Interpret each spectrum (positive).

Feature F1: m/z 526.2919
moderate, 5 to 20%	91.0539 [C7H7+],93.0695 [C7H9+],95.0853 [C7H11+],98.9839 [H4O4P+],105.0697 [C8H9+],107.0854 [C8H11+],109.1010 [C8H13+],117.0699 [C9H9+],119.0854 [C9H11+],121.1011 [C9H13+],131.0855 [C10H11+],133.1011 [C10H13+],145.1011 [C11H13+],147.1169 [C11H15+],157.1012 [C12H13+],159.1168 [C12H15+],171.1168 [C13H15+],173.1324 [C13H17+],184.0733 [C5H15NO4P+],203.1795 [C15H23+],235.0366 [C8H12O6P+],269.2260 [C20H29+],354.2791 [C24H36NO+]
intense, over 20%	124.9998 [C2H6O4P+],163.0154 [C5H8O4P+],181.0260 [C5H10O5P+],385.2738 [C25H37O3+],467.2553 [C25H40O6P+ (C2H5NO lost)]
Call: Composition C27H45NO7P+; not identified further. Confidence 1.00. RT = 6.7 min

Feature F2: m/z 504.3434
faint, up to 5%	95.0853,121.1012,124.9998 [C2H6O4P+],135.1169,166.0628,181.0261 [C5H10O5P+],184.0734 [C5H15NO4P+],265.2524 [C18H33O+],309.2789 [C20H37O2+],446.2754
moderate, 5 to 20%	163.0155 [C5H8O4P+],445.2713 [C23H42O6P+ (C3H9N lost)]
intense, over 20%	504.3445 [C26H51NO6P+ precursor]
Call: Lipid LPC O-18:3 (C26H50NO6P, [M+H]+); chains and positions are not fixed. Confidence 0.91. RT = 7.8 min

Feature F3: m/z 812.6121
faint, up to 5%	185.0921,627.6486
moderate, 5 to 20%	628.7809,751.6788,753.7006
intense, over 20%	184.0724 [C5H15NO4P+],752.6650
Call: Lipid: PC 38:3 (C46H86NO8P, [M+H]+). Only the total of carbons and double bonds is known. RT = 21.0 min

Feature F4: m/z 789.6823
faint, up to 5%	185.0775
moderate, 5 to 20%	771.8454
intense, over 20%	184.0748 [C12H10NO+]
Call: Ion C45H94N2O6P+, likely [M+H]+ of C45H93N2O6P; structure open. Likely class: Sphingolipids. Confidence 0.92. RT = 23.8 min

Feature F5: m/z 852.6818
faint, up to 5%	566.5424
moderate, 5 to 20%	792.7777,793.8212
intense, over 20%	184.0762 [C12H10NO+]
Call: Lipid PC O-42:4 (C50H94NO7P, [M+H]+); chains and positions are not fixed. Confidence 0.95. RT = 24.0 min

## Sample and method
Mass spectrometer: LTQ Velos ETD
Study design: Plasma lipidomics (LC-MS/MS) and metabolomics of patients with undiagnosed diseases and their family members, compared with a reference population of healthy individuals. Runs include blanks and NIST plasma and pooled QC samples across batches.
Method: LC-MS/MS lipidomics, positive mode
Run type: pooled QC
Project: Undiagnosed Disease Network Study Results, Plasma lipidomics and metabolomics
